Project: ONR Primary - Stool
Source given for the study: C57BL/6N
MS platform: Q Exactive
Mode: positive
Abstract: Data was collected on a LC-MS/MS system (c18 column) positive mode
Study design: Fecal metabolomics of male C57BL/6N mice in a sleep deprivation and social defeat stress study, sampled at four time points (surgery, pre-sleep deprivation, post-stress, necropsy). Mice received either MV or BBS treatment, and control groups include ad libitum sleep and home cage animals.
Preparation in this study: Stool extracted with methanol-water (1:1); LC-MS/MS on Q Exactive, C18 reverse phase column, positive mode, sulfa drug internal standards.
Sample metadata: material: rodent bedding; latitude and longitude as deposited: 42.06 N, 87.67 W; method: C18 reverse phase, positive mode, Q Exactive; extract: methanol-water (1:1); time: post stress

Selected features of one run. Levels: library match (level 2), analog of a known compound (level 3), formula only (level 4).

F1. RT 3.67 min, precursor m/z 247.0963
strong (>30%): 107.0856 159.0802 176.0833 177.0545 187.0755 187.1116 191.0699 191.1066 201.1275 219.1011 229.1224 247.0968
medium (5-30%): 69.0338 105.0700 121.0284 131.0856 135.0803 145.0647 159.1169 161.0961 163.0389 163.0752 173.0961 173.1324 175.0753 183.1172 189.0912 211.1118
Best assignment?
The ion is C14H15O4+.
Fragment ions: 69.0338 C4H5O+; 105.0700 C8H9+; 107.0856 C8H11+; 121.0284 C7H5O2+; 131.0856 C10H11+; 135.0803 C9H11O+; 145.0647 C10H9O+; 159.0802 C11H11O+ (C3H4O3 lost); 159.1169 C12H15+ (C2O4 lost); 161.0961 C11H13O+ (C3H2O3 lost); 163.0389 C9H7O3+ (C5H8O lost); 163.0752 C10H11O2+ (C4H4O2 lost); 173.0961 C12H13O+ (C2H2O3 lost); 175.0753 C11H11O2+ (C3H4O2 lost); 176.0833 C11H12O2+•; 177.0545 C10H9O3+ (C4H6O lost); 187.0755 C12H11O2+ (C2H4O2 lost); 189.0912 C12H13O2+ (C2H2O2 lost); 191.0699 C11H11O3+ (C3H4O lost); 191.1066 C12H15O2+ (C2O2 lost); 219.1011 C13H15O3+ (CO lost); 247.0968 C14H15O4+ precursor

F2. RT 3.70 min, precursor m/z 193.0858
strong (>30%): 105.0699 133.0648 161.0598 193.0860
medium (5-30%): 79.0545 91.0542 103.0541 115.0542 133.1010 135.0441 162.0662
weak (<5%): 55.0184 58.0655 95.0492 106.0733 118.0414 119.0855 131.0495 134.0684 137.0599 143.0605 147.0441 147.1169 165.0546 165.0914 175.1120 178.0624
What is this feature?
C11H14O4, seen as [M+H-H2O]+. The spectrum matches Sinapyl alcohol, COc1cc(C=CCO)cc(OC)c1O (MSI level 2). Belongs to Benzenoids / Phenols.
Fragment ions: 55.0184 C3H3O+; 79.0545 C6H7+; 91.0542 C7H7+ benzyl/tropylium; 95.0492 C6H7O+ (C5H6O2 lost); 103.0541 C8H7+ (C3H6O3 lost); 105.0699 C8H9+ (C3H4O3 lost); 115.0542 C9H7+ (C2H6O3 lost); 119.0855 C9H11+ (C2H2O3 lost); 131.0495 C9H7O+ (C2H6O2 lost); 133.0648 C9H9O+ (C2H4O2 lost); 135.0441 C8H7O2+ (C3H6O lost); 137.0599 C8H9O2+ (C3H4O lost); 147.0441 C9H7O2+ (C2H6O lost); 161.0598 C10H9O2+ (CH4O lost); 165.0546 C9H9O3+ (C2H4 lost); 165.0914 C10H13O2+ (CO lost); 193.0860 C11H13O3+ precursor

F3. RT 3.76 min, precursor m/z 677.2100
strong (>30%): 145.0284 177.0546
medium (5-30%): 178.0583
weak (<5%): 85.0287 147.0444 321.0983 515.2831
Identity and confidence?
helonioside A, COc1cc(C=CC(=O)OCC2OC(CO)(OC3OC(CO)C(O)C(O)C3O)C(OC(=O)C=Cc3ccc(O)c(OC)c3)C2O)ccc1O or a close isomer (C32H38O17, [M+H-H2O]+). Likely class: Cinnamic acids and derivatives.
Fragment ions: 145.0284 C9H5O2+; 147.0444 C9H7O2+; 177.0546 C10H9O3+

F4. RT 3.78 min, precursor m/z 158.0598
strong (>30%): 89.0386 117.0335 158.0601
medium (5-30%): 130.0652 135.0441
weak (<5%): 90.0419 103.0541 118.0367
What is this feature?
The ion is C10H8NO+.
Fragment ions: 89.0386 C7H5+ (C3H3NO lost); 117.0335 C8H5O+ (C2H3N lost); 130.0652 C9H8N+ (CO lost); 158.0601 C10H8NO+ precursor

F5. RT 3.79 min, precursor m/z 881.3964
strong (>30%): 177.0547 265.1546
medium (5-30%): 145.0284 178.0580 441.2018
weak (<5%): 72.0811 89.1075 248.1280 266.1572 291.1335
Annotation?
The ion is C48H57N4O12+. Likely class: Cinnamic acids and derivatives.
Chance of each structure for C24H28N2O6 [2M+H]+: 30% Diferuloyl putrescine, COc1cc(C=CC(=O)NCCCCNC(=O)C=Cc2ccc(O)c(OC)c2)ccc1O; 70% none of these
Fragment ions: 145.0284 C9H5O2+; 177.0547 C10H9O3+; 248.1280 C14H18NO3+; 265.1546 C14H21N2O3+; 441.2018 C24H29N2O6+

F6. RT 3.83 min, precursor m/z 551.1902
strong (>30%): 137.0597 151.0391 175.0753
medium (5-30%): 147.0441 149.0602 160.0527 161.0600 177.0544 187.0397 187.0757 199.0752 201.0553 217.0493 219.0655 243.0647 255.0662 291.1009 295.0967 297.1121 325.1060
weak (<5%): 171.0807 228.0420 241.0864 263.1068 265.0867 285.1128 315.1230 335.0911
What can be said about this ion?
Ion C30H31O10+, likely [M+H]+ of C30H30O10; structure open.
Fragment ions: 137.0597 C8H9O2+; 147.0441 C9H7O2+; 149.0602 C9H9O2+; 151.0391 C8H7O3+; 161.0600 C10H9O2+; 175.0753 C11H11O2+; 177.0544 C10H9O3+; 187.0397 C11H7O3+; 187.0757 C12H11O2+; 199.0752 C13H11O2+; 201.0553 C12H9O3+; 217.0493 C12H9O4+; 219.0655 C12H11O4+; 241.0864 C15H13O3+; 243.0647 C14H11O4+; 265.0867 C17H13O3+; 285.1128 C17H17O4+; 291.1009 C19H15O3+; 295.0967 C18H15O4+; 297.1121 C18H17O4+; 325.1060 C19H17O5+; 335.0911 C20H15O5+

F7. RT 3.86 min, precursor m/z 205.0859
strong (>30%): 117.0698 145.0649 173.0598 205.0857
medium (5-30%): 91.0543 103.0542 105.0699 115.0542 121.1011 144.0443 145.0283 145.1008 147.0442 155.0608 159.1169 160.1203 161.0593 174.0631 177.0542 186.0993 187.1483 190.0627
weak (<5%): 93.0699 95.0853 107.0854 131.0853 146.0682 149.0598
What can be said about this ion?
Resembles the [M+H-H2O]+ spectrum of Sinapyl alcohol (COc1cc(C=CCO)cc(OC)c1O, m/z 193.0859); the precursor differs by +C. 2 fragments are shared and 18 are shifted. Ion formula C12H13O3+. The scaffold is a hypothesis.
Fragment ions: 91.0543 C7H7+; 93.0699 C7H9+; 103.0542 C8H7+; 105.0699 C8H9+; 107.0854 C8H11+ (C4H2O3 lost); 115.0542 C9H7+ (C3H6O3 lost); 117.0698 C9H9+ (C3H4O3 lost); 121.1011 C9H13+ (C3O3 lost); 131.0853 C10H11+ (C2H2O3 lost); 145.0283 C9H5O2+ (C3H8O lost); 145.0649 C10H9O+ (C2H4O2 lost); 147.0442 C9H7O2+ (C3H6O lost); 149.0598 C9H9O2+ (C3H4O lost); 161.0593 C10H9O2+ (C2H4O lost); 173.0598 C11H9O2+ (CH4O lost); 177.0542 C10H9O3+ (C2H4 lost); 205.0857 C12H13O3+ precursor

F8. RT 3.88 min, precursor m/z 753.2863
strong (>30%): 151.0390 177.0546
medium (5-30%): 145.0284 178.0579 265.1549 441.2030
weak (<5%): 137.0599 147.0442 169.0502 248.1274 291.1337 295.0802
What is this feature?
Ion C38H45N2O14+, likely [M+H]+ of C38H44N2O14; structure open.
Chance of each structure for C38H44N2O14 [M+H]+: 17% COc1cc(C=CC(=O)NCCCCNC(=O)C=Cc2ccc(OC3OC(COC(=O)c4ccc(O)c(OC)c4)C(O)C(O)C3O)c(OC)c2)ccc1O (in silico); 83% none of these
Fragment ions: 137.0599 C8H9O2+; 145.0284 C9H5O2+; 147.0442 C9H7O2+; 151.0390 C8H7O3+; 177.0546 C10H9O3+; 248.1274 C14H18NO3+; 265.1549 C14H21N2O3+; 441.2030 C24H29N2O6+

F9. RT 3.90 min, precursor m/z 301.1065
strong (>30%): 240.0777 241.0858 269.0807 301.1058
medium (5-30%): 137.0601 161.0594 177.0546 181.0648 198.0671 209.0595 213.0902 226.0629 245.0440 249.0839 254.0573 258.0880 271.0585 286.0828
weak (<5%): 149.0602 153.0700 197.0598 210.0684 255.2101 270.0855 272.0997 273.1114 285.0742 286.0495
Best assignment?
Tentative: 3,4,6-trimethoxyphenanthrene-2,7-diol (C17H16O5, [M+H]+), COc1cc2c(ccc3cc(O)c(OC)c(OC)c32)cc1O, or a close isomer. Class: Benzenoids > Phenanthrenes and derivatives.
Fragment ions: 153.0700 C12H9+; 181.0648 C13H9O+; 197.0598 C13H9O2+; 198.0671 C13H10O2+•; 209.0595 C14H9O2+ (C3H8O3 lost); 213.0902 C14H13O2+ (C3H4O3 lost); 226.0629 C14H10O3+•; 240.0777 C15H12O3+•; 241.0858 C15H13O3+ (C2H4O2 lost); 254.0573 C15H10O4+•; 258.0880 C15H14O4+•; 269.0807 C16H13O4+ (CH4O lost); 273.1114 C16H17O4+ (CO lost); 286.0828 C16H14O5+•; 301.1058 C17H17O5+ precursor

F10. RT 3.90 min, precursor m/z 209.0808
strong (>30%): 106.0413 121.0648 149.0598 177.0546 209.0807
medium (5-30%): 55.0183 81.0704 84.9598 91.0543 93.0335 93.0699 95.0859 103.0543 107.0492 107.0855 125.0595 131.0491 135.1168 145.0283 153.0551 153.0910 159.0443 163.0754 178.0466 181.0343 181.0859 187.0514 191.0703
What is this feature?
The ion is C11H13O4+.
Fragment ions: 55.0183 C3H3O+; 81.0704 C6H9+; 91.0543 C7H7+; 93.0335 C6H5O+; 93.0699 C7H9+; 95.0859 C7H11+; 103.0543 C8H7+; 106.0413 C7H6O+•; 107.0492 C7H7O+; 107.0855 C8H11+; 121.0648 C8H9O+ (C3H4O3 lost); 125.0595 C7H9O2+ (C4H4O2 lost); 131.0491 C9H7O+ (C2H6O3 lost); 145.0283 C9H5O2+ (C2H8O2 lost); 149.0598 C9H9O2+ (C2H4O2 lost); 153.0551 C8H9O3+ (C3H4O lost); 153.0910 C9H13O2+ (C2O2 lost); 159.0443 C10H7O2+ (CH6O2 lost); 163.0754 C10H11O2+ (CH2O2 lost); 177.0546 C10H9O3+ (CH4O lost); 181.0859 C10H13O3+ (CO lost); 191.0703 C11H11O3+ (H2O lost); 209.0807 C11H13O4+ precursor

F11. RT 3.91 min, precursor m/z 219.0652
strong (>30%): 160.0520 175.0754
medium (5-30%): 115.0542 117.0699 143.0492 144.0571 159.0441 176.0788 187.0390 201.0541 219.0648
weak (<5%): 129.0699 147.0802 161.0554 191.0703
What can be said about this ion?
The ion is C12H11O4+.
Fragment ions: 115.0542 C9H7+; 117.0699 C9H9+; 143.0492 C10H7O+ (C2H4O3 lost); 159.0441 C10H7O2+ (C2H4O2 lost); 160.0520 C10H8O2+•; 175.0754 C11H11O2+ (CO2 lost); 187.0390 C11H7O3+ (CH4O lost); 201.0541 C12H9O3+ (H2O lost); 219.0648 C12H11O4+ precursor

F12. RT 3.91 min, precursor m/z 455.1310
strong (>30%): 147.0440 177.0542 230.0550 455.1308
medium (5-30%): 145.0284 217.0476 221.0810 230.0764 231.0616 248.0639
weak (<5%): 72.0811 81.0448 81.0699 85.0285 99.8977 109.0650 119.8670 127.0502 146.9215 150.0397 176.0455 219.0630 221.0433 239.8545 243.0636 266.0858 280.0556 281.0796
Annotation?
Ion C22H24NaO9+, likely [M+Na]+ of C22H24O9; structure open.
Chance of each structure for C22H24O9 [M+Na]+: 15% COc1cc(C(=O)C(CO)Oc2c(OC)cc(C=CC=O)cc2OC)cc(OC)c1O (in silico); 7% COC(=O)C=Cc1ccc(OC(CO)C(=O)c2cc(OC)c(O)c(OC)c2)c(OC)c1 (in silico); 78% none of these
Fragment ions: 85.0285 C4H5O2+; 145.0284 C9H5O2+; 147.0440 C9H7O2+; 177.0542 C10H9O3+; 217.0476 C10H10NaO4+; 221.0810 C12H13O4+; 230.0550 C11H11NaO4+•; 455.1308 C22H24NaO9+ precursor

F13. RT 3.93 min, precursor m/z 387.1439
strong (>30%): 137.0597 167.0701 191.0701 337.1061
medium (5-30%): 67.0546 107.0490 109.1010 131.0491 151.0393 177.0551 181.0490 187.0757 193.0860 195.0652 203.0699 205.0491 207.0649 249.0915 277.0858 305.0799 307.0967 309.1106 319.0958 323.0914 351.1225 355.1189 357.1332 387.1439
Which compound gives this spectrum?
The ion is C21H23O7+.
Fragment ions: 67.0546 C5H7+; 107.0490 C7H7O+; 109.1010 C8H13+; 131.0491 C9H7O+; 137.0597 C8H9O2+; 151.0393 C8H7O3+; 167.0701 C9H11O3+; 177.0551 C10H9O3+; 181.0490 C9H9O4+; 187.0757 C12H11O2+; 191.0701 C11H11O3+; 193.0860 C11H13O3+; 195.0652 C10H11O4+; 203.0699 C12H11O3+; 205.0491 C11H9O4+; 207.0649 C11H11O4+; 249.0915 C17H13O2+; 277.0858 C18H13O3+; 305.0799 C19H13O4+ (C2H10O3 lost); 307.0967 C19H15O4+ (C2H8O3 lost); 319.0958 C20H15O4+ (CH8O3 lost); 323.0914 C19H15O5+ (C2H8O2 lost); 337.1061 C20H17O5+ (CH6O2 lost); 351.1225 C21H19O5+ (2 H2O lost); 357.1332 C20H21O6+ (CH2O lost); 387.1439 C21H23O7+ precursor

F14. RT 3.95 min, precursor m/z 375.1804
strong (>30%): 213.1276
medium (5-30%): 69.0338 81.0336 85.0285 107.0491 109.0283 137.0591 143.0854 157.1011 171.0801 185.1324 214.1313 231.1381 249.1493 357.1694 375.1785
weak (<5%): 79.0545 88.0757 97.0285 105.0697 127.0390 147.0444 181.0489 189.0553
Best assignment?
The ion is C21H27O6+.
Fragment ions: 69.0338 C4H5O+; 81.0336 C5H5O+; 85.0285 C4H5O2+; 107.0491 C7H7O+; 109.0283 C6H5O2+; 137.0591 C8H9O2+; 143.0854 C11H11+; 157.1011 C12H13+; 171.0801 C12H11O+; 185.1324 C14H17+; 213.1276 C15H17O+; 231.1381 C15H19O2+; 249.1493 C15H21O3+; 357.1694 C21H25O5+ (H2O lost); 375.1785 C21H27O6+ precursor

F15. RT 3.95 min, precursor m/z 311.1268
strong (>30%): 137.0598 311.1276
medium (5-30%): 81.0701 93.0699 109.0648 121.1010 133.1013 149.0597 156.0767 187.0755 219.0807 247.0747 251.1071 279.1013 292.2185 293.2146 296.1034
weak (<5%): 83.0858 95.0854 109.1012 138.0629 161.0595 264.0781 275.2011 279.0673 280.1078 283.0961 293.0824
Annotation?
The ion is C19H19O4+.
Fragment ions: 81.0701 C6H9+; 83.0858 C6H11+; 93.0699 C7H9+; 95.0854 C7H11+; 109.0648 C7H9O+; 109.1012 C8H13+; 121.1010 C9H13+; 133.1013 C10H13+; 137.0598 C8H9O2+; 149.0597 C9H9O2+; 187.0755 C12H11O2+; 219.0807 C16H11O+ (C3H8O3 lost); 247.0747 C17H11O2+ (C2H8O2 lost); 251.1071 C17H15O2+ (C2H4O2 lost); 279.1013 C18H15O3+ (CH4O lost); 311.1276 C19H19O4+ precursor

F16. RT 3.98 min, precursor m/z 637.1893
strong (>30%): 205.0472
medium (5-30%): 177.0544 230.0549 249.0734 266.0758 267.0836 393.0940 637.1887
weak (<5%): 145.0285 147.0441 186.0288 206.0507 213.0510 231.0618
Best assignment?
Ion C31H34NaO13+, likely [M+Na]+ of C31H34O13; structure open.
Fragment ions: 177.0544 C10H9O3+; 205.0472 C9H10NaO4+; 230.0549 C11H11NaO4+•; 249.0734 C11H14NaO5+; 266.0758 C11H15NaO6+•; 267.0836 C11H16NaO6+; 393.0940 C20H18NaO7+; 637.1887 C31H34NaO13+ precursor

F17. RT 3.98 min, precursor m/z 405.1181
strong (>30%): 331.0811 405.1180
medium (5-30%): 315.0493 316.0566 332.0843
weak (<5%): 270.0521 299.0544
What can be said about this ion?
Ion C20H21O9+, likely [M+H]+ of C20H20O9; structure open. Likely class: Flavonoids.
Fragment ions: 315.0493 C16H11O7+ (C4H10O2 lost); 331.0811 C17H15O7+ (C3H6O2 lost); 405.1180 C20H21O9+ precursor

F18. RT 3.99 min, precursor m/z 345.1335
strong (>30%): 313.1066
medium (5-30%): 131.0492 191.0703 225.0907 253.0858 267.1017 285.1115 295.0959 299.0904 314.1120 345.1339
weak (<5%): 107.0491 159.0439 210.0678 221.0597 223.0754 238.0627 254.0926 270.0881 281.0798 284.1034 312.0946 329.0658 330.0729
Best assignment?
The ion is C19H21O6+.
Fragment ions: 131.0492 C9H7O+; 191.0703 C11H11O3+; 225.0907 C15H13O2+; 253.0858 C16H13O3+ (C3H8O3 lost); 267.1017 C17H15O3+ (C2H6O3 lost); 285.1115 C17H17O4+ (C2H4O2 lost); 295.0959 C18H15O4+ (CH6O2 lost); 299.0904 C17H15O5+ (C2H6O lost); 313.1066 C18H17O5+ (CH4O lost); 345.1339 C19H21O6+ precursor

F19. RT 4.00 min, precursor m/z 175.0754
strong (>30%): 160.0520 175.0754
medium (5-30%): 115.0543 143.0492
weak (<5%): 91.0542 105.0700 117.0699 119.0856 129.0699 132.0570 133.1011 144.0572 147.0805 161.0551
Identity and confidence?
The ion is C11H11O2+.
Chance of each structure: 27% Dehydrozingerone, COc1cc(C=CC(C)=O)ccc1O as [M+H-H2O]+; 6% 8-Methoxynaphthalene-1-ol, COc1cccc2cccc(O)c12 as [M+H]+; 67% none of these
Fragment ions: 91.0542 C7H7+ (C4H4O2 lost); 115.0543 C9H7+ (C2H4O2 lost); 117.0699 C9H9+ (C2H2O2 lost); 119.0856 C9H11+ (C2O2 lost); 129.0699 C10H9+ (CH2O2 lost); 143.0492 C10H7O+ (CH4O lost); 144.0572 C10H8O+•; 147.0805 C10H11O+ (CO lost); 160.0520 C10H8O2+•; 175.0754 C11H11O2+ precursor

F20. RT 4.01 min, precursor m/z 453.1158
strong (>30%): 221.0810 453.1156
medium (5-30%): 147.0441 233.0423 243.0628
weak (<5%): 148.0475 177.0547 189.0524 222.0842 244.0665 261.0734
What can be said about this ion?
Ion C22H22NaO9+, likely [M+Na]+ of C22H22O9; structure open.
Fragment ions: 147.0441 C9H7O2+; 221.0810 C12H13O4+; 233.0423 C10H10NaO5+; 243.0628 C12H12NaO4+; 453.1156 C22H22NaO9+ precursor

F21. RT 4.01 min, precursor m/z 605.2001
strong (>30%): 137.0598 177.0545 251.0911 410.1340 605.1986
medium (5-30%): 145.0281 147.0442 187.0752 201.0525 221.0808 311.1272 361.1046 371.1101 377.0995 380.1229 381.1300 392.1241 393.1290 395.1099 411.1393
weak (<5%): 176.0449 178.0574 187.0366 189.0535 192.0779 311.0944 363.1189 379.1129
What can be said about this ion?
Ion C31H34NaO11+, likely [M+Na]+ of C31H34O11; structure open.
Fragment ions: 137.0598 C8H9O2+; 145.0281 C9H5O2+; 147.0442 C9H7O2+; 177.0545 C10H9O3+; 187.0752 C12H11O2+; 201.0525 C10H10NaO3+; 221.0808 C12H13O4+; 251.0911 C13H15O5+; 311.1272 C19H19O4+; 361.1046 C20H18NaO5+; 371.1101 C18H20NaO7+; 377.0995 C20H18NaO6+; 381.1300 C20H22NaO6+; 395.1099 C20H20NaO7+; 410.1340 C21H23NaO7+•; 605.1986 C31H34NaO11+ precursor

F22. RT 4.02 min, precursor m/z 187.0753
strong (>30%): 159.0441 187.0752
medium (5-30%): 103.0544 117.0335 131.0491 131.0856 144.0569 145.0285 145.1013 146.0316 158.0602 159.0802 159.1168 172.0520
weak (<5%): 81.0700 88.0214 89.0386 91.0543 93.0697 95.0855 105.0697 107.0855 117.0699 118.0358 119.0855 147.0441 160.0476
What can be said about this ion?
The ion is C12H11O2+.
Fragment ions: 89.0386 C7H5+ (C5H6O2 lost); 103.0544 C8H7+ (C4H4O2 lost); 105.0697 C8H9+ (C4H2O2 lost); 117.0335 C8H5O+ (C4H6O lost); 117.0699 C9H9+ (C3H2O2 lost); 131.0491 C9H7O+ (C3H4O lost); 131.0856 C10H11+ (C2O2 lost); 144.0569 C10H8O+•; 145.0285 C9H5O2+ (C3H6 lost); 159.0441 C10H7O2+ (C2H4 lost); 159.0802 C11H11O+ (CO lost); 172.0520 C11H8O2+•; 187.0752 C12H11O2+ precursor
